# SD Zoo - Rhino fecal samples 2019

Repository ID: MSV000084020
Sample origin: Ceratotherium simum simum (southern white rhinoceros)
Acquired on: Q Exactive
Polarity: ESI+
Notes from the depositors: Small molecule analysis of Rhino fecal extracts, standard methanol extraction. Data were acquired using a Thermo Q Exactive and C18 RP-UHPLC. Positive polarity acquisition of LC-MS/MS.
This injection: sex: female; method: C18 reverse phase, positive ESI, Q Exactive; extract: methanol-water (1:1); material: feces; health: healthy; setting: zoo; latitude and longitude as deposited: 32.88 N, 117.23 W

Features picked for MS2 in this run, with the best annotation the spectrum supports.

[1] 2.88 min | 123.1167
strong (>30%): 123.1167 [C9H15+ (precursor)] 81.0700 [C6H9+]
medium (5-30%): 100.0242 95.0855 [C7H11+] 95.0492 90.9478 88.0232 79.0544 [C6H7+] 79.0181 72.9374 67.0546 [C5H7+] 56.9653
weak (<5%): 94.0730 57.0703
Assignment: The ion is C9H15+. Confidence 1.00.

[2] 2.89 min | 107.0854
strong (>30%): 107.0855 [C8H11+ (precursor)] 105.0699 91.0542 [C7H7+] 79.0544 [C6H7+]
medium (5-30%): 95.0492 65.0390 [C5H5+]
weak (<5%): 105.0448 97.0076 92.0622 92.0575 80.0577 67.0546
Assignment: The ion is C8H11+. Confidence 1.00.

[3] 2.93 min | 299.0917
strong (>30%): 253.0855 [C16H13O3+]
medium (5-30%): 299.0895 [C17H15O5+ (precursor)] 281.0809 [C17H13O4+] 269.3079 239.0701 [C15H11O3+] 225.0911 [C15H13O2+] 163.0395 [C9H7O3+] 159.0445 [C10H7O2+] 130.0857 123.0433 [C7H7O2+] 107.0491 [C7H7O+] 101.0596 [C5H9O2+] 84.0808 83.0486 [C5H7O+]
Assignment: The ion is C17H15O5+. Confidence 1.00.

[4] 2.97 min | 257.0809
strong (>30%): 257.0807 [C15H13O4+ (precursor)] 239.0706 [C15H11O3+] 229.0872 215.0703 [C13H11O3+] 211.0751 [C14H11O2+] 147.0445 [C9H7O2+] 140.0685
medium (5-30%): 187.0750 [C12H11O2+] 123.1166 119.0492 [C8H7O+] 102.0911 91.0545 [C7H7+] 86.0600 58.0656
Assignment: The ion is C15H13O4+. Confidence 1.00.

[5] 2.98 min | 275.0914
strong (>30%): 229.0860 [C14H13O3+]
medium (5-30%): 257.0806 [C15H13O4+] 230.0894 215.0698 [C13H11O3+] 211.0750 [C14H11O2+] 183.0807 [C13H11O+] 135.0440 [C8H7O2+] 119.0492 [C8H7O+] 107.0491 [C7H7O+] 91.0542 [C7H7+] 86.0601
weak (<5%): 193.0647 145.0647 111.0441
Assignment: C15H15O5+; most likely C15H14O5 as [M+H]+. No structure assigned. Likely class: Stilbenes. Confidence 0.99.

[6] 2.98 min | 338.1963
strong (>30%): 338.1967 [C18H28NO5+ (precursor)] 220.1331 [C13H18NO2+]
medium (5-30%): 320.1859 [C18H26NO4+] 238.1437 [C13H20NO3+] 101.0598 [C5H9O2+] 55.0546 [C4H7+]
weak (<5%): 274.1549 207.7811 159.8820 152.0709 [C8H10NO2+] 107.0494 [C7H7O+] 83.0492 [C5H7O+] 81.0699 [C6H9+] 59.0497 [C3H7O+]
Assignment: The ion is C18H28NO5+. Confidence 0.99.
Chance of each structure for C18H27NO5 [M+H]+: Neosarranicine, CC=C(C)C(=O)OC1CCN2CCC(COC(=O)C(=CC)CO)C12 (10%); 3,6-tigloyloxy-7-hydroxytropane, CC=C(C)C(=O)OC1CC2C(O)C(OC(=O)C(C)=CC)C(C1)N2C (6%); something else (84%)

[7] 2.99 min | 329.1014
strong (>30%): 311.0913 [C18H15O5+] 293.0816 [C18H13O4+] 265.0859 [C17H13O3+] 247.0752 [C17H11O2+] 237.0910 [C16H13O2+]
medium (5-30%): 329.1049 [C18H17O6+ (precursor)] 283.0961 [C17H15O4+] 269.0816 [C16H13O4+] 266.0894 255.1205 225.0553 [C14H9O3+] 191.0549 [C7H11O6+] 137.0574 123.0427
Assignment: C18H17O6+; most likely C18H16O6 as [M+H]+. No structure assigned. Confidence 0.90.
Chance of each structure for C18H16O6 [M+H]+: Americanin D, O=CC=Cc1cc(O)c2c(c1)C(CO)C(c1ccc(O)c(O)c1)O2 (7%); 2,4-bis(4-hydroxyphenyl)cyclobutane-1,3-dicarboxylic acid, O=C(O)C1C(c2ccc(O)cc2)C(C(=O)O)C1c1ccc(O)cc1 (5%); 3,4-bis(2-hydroxyphenyl)cyclobutane-1,2-dicarboxylic acid, O=C(O)C1C(C(=O)O)C(c2ccccc2O)C1c1ccccc1O (4%); something else (84%)

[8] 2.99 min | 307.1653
strong (>30%): 164.0706 [C9H10NO2+] 138.0913 [C8H12NO+]
medium (5-30%): 182.0812 [C9H12NO3+] 170.0813 [C8H12NO3+] 152.0706 [C8H10NO2+] 136.0754 [C8H10NO+]
weak (<5%): 289.1803 289.1508 271.1695 200.1467 165.0739 126.0913 124.0756 81.0700
Assignment: The ion is C16H23N2O4+. Confidence 0.99.
